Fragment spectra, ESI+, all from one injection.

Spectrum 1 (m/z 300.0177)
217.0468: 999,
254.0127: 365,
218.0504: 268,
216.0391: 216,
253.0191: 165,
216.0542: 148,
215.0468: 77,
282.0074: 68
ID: Unknown. RT = 4.0 min

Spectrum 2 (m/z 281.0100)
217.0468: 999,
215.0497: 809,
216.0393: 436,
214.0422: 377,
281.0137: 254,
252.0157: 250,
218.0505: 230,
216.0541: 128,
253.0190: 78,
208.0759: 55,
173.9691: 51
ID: Not annotated. RT = 4.0 min

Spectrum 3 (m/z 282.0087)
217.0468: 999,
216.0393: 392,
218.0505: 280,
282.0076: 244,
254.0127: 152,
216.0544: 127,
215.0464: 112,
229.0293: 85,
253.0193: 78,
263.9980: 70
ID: Unassigned. RT = 4.0 min

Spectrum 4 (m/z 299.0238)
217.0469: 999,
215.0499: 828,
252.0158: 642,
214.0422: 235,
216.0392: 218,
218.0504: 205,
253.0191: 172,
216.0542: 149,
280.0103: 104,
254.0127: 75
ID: Unassigned. RT = 4.0 min

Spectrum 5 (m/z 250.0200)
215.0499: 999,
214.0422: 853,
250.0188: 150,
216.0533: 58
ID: Not annotated. RT = 4.0 min

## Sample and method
Source: Homo sapiens
Mass spectrometer: Q Exactive
Study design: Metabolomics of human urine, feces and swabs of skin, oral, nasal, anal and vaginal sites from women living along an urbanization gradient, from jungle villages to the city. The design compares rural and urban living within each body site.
Run details: method: C18 positive ESI, Q Exactive; material: urine; clinical group: healthy; extract: methanol
Project: Amerindians UrbanizationGradient
